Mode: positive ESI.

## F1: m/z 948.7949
High: 948.7983 [C61H106NO6+ (precursor)]
Mid: 601.5171 [C39H69O4+] 649.5176 [C43H69O4+] 651.5335 [C43H71O4+] 931.7742 [C61H103O6+]
Low: 295.2395 313.2556 337.2754 [C21H37O3+] 339.2895 [C21H39O3+] 369.2816 599.5036 [C39H67O4+] 603.5356 [C39H71O4+] 913.7614 [C61H101O5+]
Result: Lipid: TG 58:8 (C61H102O6, [M+NH4]+). Retention 610 s.

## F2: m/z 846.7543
High: 549.4877 [C35H65O4+] 573.4871 [C37H65O4+] 575.5022 [C37H67O4+] 846.7531 [C53H100NO6+ (precursor)]
Mid: 547.4730 [C35H63O4+] 551.5040 [C35H67O4+] 577.5187 [C37H69O4+] 601.5192 [C39H69O4+] 829.7285 [C53H97O6+]
Low: 237.2225 239.2378 261.2225 [C18H29O+] 263.2381 [C18H31O+] 313.2757 [C19H37O3+] 317.2475 603.5349 811.7181 [C53H95O5+] 844.0535
Result: Lipid: TG 50:3 (C53H96O6, [M+NH4]+). Retention 611 s.

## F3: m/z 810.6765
High: 810.6793 [C48H92NO8+ (precursor)]
Mid: 264.2681 [C18H34N+] 537.4855 [C34H65O4+] 630.6150 [C42H80NO2+] 792.6730 [C48H90NO7+]
Low: 184.0745 523.4725 [C33H63O4+] 536.4705 [C33H62NO4+] 538.4910 539.5010 [C34H67O4+] 550.4903 551.4970 552.5085 553.5065 565.5163 [C36H69O4+] 612.6017 618.6155 [C41H80NO2+] 648.6329 [C42H82NO3+]
Result: Head-group and chain ions give hexosylceramide: HexCer 18:1;O2/24:1, C48H91NO8, [M+H]+. Retention 613 s.

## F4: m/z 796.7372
High: 523.4708 [C33H63O4+] 551.5020 [C35H67O4+]
Mid: 796.7364 [C49H98NO6+ (precursor)]
Low: 211.2060 239.2374 495.4398 521.8042 579.5333 794.1956
Result: Lipid: TG 46:0 (C49H94O6, [M+NH4]+). Retention 616 s.

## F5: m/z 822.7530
High: 523.4697 [C33H63O4+] 549.4851 [C35H65O4+] 551.5003 [C35H67O4+] 577.5157 [C37H69O4+]
Mid: 822.7503 [C51H100NO6+ (precursor)]
Low: 211.2058 237.2214 239.2367 [C16H31O+] 265.2527 313.2739 521.4550 547.7372 550.4685 550.8398 551.0225 551.3754 805.7255 [C51H97O6+] 820.1256
Result: Lipid: TG 48:1 (C51H96O6, [M+NH4]+). Retention 616 s.

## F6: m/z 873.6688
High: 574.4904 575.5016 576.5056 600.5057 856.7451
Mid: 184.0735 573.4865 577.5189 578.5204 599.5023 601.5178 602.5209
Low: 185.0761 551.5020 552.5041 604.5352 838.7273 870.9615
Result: Unassigned. Retention 616 s.

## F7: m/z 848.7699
High: 549.4823 575.4980 577.5125 848.7634 [C53H102NO6+ (precursor)]
Mid: 551.4987 603.5294 831.7383
Low: 237.2207 [C16H29O+] 239.2361 [C16H31O+] 263.2360 [C18H31O+] 265.2517 [C18H33O+] 313.2731 [C19H37O3+] 547.4697 [C35H63O4+] 573.6694 576.5060 576.8852 577.0713 846.0591
Result: Lipid: TG 50:2 (C53H98O6, [M+NH4]+). Retention 618 s.

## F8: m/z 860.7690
High: 860.7652 [C54H102NO6+ (precursor)]
Mid: 561.4868 [C36H65O4+] 563.5016 [C36H67O4+] 575.5023 [C37H67O4+] 587.5021 [C38H67O4+]
Low: 263.2391 339.2900 [C21H39O3+] 549.4826 551.5011 [C35H67O4+] 559.4756 [C36H63O4+] 565.5174 [C36H69O4+] 573.4868 [C37H65O4+] 577.5159 [C37H69O4+] 589.5189 [C38H69O4+] 601.5156 [C39H69O4+] 603.5322 [C39H71O4+] 825.7299 [C54H97O5+] 843.7408 [C54H99O6+]
Result: triacylglycerol; TG 51:3; C54H98O6; [M+NH4]+. Retention 619 s.

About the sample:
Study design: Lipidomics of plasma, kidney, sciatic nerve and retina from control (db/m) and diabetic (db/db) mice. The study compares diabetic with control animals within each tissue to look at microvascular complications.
Run type: pooled QC
Study: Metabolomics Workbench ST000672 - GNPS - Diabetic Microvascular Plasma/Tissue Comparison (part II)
